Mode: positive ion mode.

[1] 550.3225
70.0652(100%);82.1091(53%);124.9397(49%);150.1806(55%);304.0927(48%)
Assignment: No annotation. tR 5.1 min. Energy setting: 50.

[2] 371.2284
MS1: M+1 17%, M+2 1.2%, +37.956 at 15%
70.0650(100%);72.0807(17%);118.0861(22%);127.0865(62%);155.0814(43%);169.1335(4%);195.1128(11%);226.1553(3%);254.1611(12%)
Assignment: Main product ions: 155.0814 C7H11N2O2+, 127.0865 C6H11N2O+, 118.0861 C5H12NO2+, 70.0650 C4H8N+. Likely formula C17H30N4O5 ([M+H]+, ion C17H31N4O5+). Likely class: Polypeptides. (p = 0.99). tR 5.1 min. Energy setting: 50.
Possible structures for C17H30N4O5 [M+H]+ (probability): CC(C)C(NC(=O)C(NC(=O)C1CCCN1C(=O)CN)C(C)C)C(=O)O (in silico) (0.22); something else (0.78)

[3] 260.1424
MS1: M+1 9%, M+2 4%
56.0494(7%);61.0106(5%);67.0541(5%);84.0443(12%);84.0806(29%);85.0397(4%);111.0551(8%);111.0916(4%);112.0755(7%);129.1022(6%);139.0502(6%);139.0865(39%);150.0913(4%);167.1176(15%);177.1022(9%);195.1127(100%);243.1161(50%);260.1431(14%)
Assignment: Main product ions: 243.1161 C11H19N2O2S+, 195.1127 C10H15N2O2+, 167.1176 C9H15N2O+, 139.0865 C7H11N2O+, 84.0806 C5H10N+, 84.0443 C4H6NO+. Likely formula C11H21N3O2S ([M+H]+, ion C11H22N3O2S+). (p = 0.87). tR 5.1 min. Energy setting: 50.

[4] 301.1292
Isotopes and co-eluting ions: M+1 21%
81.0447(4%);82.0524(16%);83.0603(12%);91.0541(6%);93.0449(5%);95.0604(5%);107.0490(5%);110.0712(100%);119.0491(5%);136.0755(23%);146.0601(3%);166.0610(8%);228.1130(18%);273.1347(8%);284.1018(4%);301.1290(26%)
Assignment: Fragments: 228.1130 C13H14N3O+, 136.0755 C8H10NO+, 110.0712 C5H8N3+. Likely formula C15H16N4O3 ([M+H]+, ion C15H17N4O3+). (p = 0.93). tR 5.1 min. Energy setting: 50.
Possible structures (probability): O=C1NC(Cc2cnc[nH]2)C(=O)NC1Cc1ccc(O)cc1 as [M+H]+ (in silico) (0.19); YH dipeptide, NC(Cc1ccc(O)cc1)C(=O)NC(Cc1cnc[nH]1)C(=O)O as [M+H-H2O]+ (0.05); something else (0.76)

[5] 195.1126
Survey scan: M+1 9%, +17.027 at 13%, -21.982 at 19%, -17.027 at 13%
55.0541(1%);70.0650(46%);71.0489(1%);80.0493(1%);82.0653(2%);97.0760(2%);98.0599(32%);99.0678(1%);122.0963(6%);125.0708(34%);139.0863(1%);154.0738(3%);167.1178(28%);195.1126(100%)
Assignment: Assigned ions: 167.1178 C9H15N2O+, 125.0708 C6H9N2O+, 98.0599 C5H8NO+, 70.0650 C4H8N+. Ion formula C10H15N2O2+; adduct and structure open. (p = 1.00). tR 5.1 min. Energy setting: 50.

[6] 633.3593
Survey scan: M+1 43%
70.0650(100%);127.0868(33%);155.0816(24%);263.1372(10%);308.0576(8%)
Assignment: Fragments: 155.0816 C7H11N2O2+, 127.0868 C6H11N2O+, 70.0650 C4H8N+. Ion formula C31H49N6O8+; adduct and structure open. Likely class: Polypeptides. (p = 0.91). tR 5.1 min. Energy setting: 50.

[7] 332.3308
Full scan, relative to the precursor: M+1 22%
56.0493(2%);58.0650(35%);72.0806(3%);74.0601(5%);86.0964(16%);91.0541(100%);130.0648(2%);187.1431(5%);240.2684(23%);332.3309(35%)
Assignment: Fragments: 240.2684 C16H34N+, 91.0541 C7H7+, 58.0650 C3H8N+. Ion formula C23H42N+; adduct and structure open. (p = 1.00). tR 5.1 min. Energy setting: 50.

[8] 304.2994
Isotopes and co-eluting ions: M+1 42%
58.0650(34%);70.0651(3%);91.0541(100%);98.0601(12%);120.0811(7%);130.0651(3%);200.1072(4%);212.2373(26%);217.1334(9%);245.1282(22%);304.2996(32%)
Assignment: Assigned ions: 212.2373 C14H30N+, 120.0811 C8H10N+, 91.0541 C7H7+, 58.0650 C3H8N+. Benzododecinium, CCCCCCCCCCCC[N+](C)(C)Cc1ccccc1 or a close isomer (C21H38N, [M]+). (p = 0.98). tR 5.1 min. Energy setting: 50.
Possible structures for C21H38N [M]+ (probability): Benzododecinium, CCCCCCCCCCCC[N+](C)(C)Cc1ccccc1 (0.98); something else (0.02)

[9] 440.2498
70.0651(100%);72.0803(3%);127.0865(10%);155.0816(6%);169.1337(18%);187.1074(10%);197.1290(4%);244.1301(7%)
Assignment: Assigned ions: 187.1074 C8H15N2O3+, 169.1337 C9H17N2O+, 70.0651 C4H8N+. Likely formula C20H33N5O6 ([M+H]+, ion C20H34N5O6+). (p = 0.93). tR 5.1 min. Energy setting: 50.
Possible structures for C20H33N5O6 [M+H]+ (probability): CC(NC(=O)C1CCCN1C(=O)CNC(=O)C(NC(=O)C1CCCN1)C(C)C)C(=O)O (in silico) (0.17); CC(NC(=O)C1CCCN1C(=O)CNC(=O)C1CCCN1C(=O)C(N)C(C)C)C(=O)O (in silico) (0.03); something else (0.80)

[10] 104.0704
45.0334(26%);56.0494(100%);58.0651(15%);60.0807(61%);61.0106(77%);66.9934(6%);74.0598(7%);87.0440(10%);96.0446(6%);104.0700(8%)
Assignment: Main product ions: 60.0807 C3H10N+, 56.0494 C3H6N+, 45.0334 C2H5O+. Likely formula C4H9NO2 ([M+H]+, ion C4H10NO2+). (p = 0.99). tR 5.1 min. Energy setting: 50.

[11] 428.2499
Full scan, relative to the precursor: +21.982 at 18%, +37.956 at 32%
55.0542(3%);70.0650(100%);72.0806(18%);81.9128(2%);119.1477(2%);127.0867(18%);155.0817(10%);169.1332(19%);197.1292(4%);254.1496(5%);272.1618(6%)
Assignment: Fragment formulas: 169.1332 C9H17N2O+, 127.0867 C6H11N2O+, 72.0806 C4H10N+, 70.0650 C4H8N+. Likely formula C19H33N5O6 ([M+H]+, ion C19H34N5O6+). (p = 1.00). tR 5.1 min. Energy setting: 50.
Possible structures for C19H33N5O6 [M+H]+ (probability): CC(C)C(N)C(=O)NCC(=O)N1CCCC1C(=O)NC(C(=O)NCC(=O)O)C(C)C (in silico) (0.15); CC(C)C(N)C(=O)N1CCCC1C(=O)NCC(=O)NC(C(=O)NCC(=O)O)C(C)C (0.10); something else (0.75)

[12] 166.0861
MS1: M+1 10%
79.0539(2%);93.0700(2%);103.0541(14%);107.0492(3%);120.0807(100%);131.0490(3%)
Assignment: Main product ions: 120.0807 C8H10N+, 107.0492 C7H7O+, 103.0541 C8H7+. C9H11NO2, seen as [M+H]+. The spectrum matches Phenylalanine, NC(Cc1ccccc1)C(=O)O (MSI level 2). No standard was run, so an isomer is possible. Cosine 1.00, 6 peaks. tR 5.1 min. Energy setting: 50.

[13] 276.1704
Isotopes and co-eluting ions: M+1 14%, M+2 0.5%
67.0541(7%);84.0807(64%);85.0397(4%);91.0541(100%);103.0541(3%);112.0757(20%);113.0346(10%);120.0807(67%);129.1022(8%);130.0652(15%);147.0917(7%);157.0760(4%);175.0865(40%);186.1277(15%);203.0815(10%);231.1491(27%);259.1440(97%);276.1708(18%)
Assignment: Assigned ions: 259.1440 C15H19N2O2+, 231.1491 C14H19N2O+, 175.0865 C10H11N2O+, 120.0807 C8H10N+, 91.0541 C7H7+, 84.0807 C5H10N+. Ion formula C15H22N3O2+; adduct and structure open. Likely class: Carboxylic acids and derivatives. (p = 1.00). tR 5.1 min. Energy setting: 50.

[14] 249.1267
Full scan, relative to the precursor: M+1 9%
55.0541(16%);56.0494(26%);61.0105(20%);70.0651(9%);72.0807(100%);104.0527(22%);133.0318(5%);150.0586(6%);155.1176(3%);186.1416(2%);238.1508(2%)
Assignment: Characteristic ions: 72.0807 valine immonium. Level 3: C10H20N2O3S | [M+H]+ | CSCCC(NC(=O)C(N)C(C)C)C(=O)O or isomer. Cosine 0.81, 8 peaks. tR 5.1 min. Energy setting: 50.

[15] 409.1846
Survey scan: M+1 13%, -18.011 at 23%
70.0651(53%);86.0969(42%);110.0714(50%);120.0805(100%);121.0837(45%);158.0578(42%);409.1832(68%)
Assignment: Likely formula C17H30N4O5 ([M+K]+, ion C17H30KN4O5+). Another ion of the same compound would help confirm this. (p = 0.91). tR 5.1 min. Energy setting: 50.

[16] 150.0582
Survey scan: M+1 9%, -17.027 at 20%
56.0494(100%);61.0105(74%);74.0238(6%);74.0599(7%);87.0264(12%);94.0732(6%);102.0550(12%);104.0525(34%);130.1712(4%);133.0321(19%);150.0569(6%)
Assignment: Peaks explained: 61.0105 C2H5S+, 56.0494 C3H6N+. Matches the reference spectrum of Methionine. Formula C5H11NO2S, ion [M+H]+, structure CSCCC(N)C(=O)O. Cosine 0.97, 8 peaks. tR 5.1 min. Energy setting: 50.

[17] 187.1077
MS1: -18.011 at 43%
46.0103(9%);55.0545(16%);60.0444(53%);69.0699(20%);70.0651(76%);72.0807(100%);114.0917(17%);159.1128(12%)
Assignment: Fragments: 72.0807 C4H10N+, 70.0651 C4H8N+, 60.0444 C2H6NO+. Ion formula C8H15N2O3+; adduct and structure open. Likely class: Carboxylic acids and derivatives. (p = 1.00). tR 5.1 min. Energy setting: 50.
Possible structures for C8H14N2O3 [M+H]+ (probability): 3-(hydroxymethyl)-6-propan-2-ylpiperazine-2,5-dione, CC(C)C1NC(=O)C(CO)NC1=O (0.33); something else (0.67)

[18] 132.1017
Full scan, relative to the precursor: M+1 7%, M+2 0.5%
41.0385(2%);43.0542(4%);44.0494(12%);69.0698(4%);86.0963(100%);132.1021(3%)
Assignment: Losses: CH2O2 (formic acid (or H2O + CO)) to 86.0963, C4H8O2 (C4H8O2) to 44.0494. Diagnostic: 86.0963 leucine/isoleucine immonium. [M+H]+ of C6H13NO2. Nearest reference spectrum Leucine, CC(C)CC(N)C(=O)O; the fit is partial, so an isomer is as likely. The spectrum does not separate it from Norleucine (CCCCC(N)C(=O)O). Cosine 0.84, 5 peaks. tR 5.1 min. Energy setting: 50.

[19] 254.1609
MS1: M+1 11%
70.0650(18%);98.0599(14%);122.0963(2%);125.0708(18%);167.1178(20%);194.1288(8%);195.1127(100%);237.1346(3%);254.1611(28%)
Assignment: Fragment formulas: 195.1127 C10H15N2O2+, 167.1178 C9H15N2O+. Ion formula C11H20N5O2+; adduct and structure open. (p = 1.00). tR 5.1 min. Energy setting: 50.

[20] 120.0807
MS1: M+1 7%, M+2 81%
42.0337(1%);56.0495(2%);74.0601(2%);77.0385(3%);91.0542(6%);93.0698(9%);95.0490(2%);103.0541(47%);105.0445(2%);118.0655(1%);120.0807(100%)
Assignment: Fragment formulas: 103.0541 C8H7+, 93.0698 C7H9+, 91.0542 C7H7+. Ion formula C8H10N+; adduct and structure open. Possibly formed in the source. (p = 1.00). tR 5.1 min. Energy setting: 50.

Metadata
Source: Escherichia coli
MS platform: Thermo Orbitrap Exploris 240
Strain: clinical isolate
Dose: 4x MIC
Material: culture supernatant
Time: 2 h
Title: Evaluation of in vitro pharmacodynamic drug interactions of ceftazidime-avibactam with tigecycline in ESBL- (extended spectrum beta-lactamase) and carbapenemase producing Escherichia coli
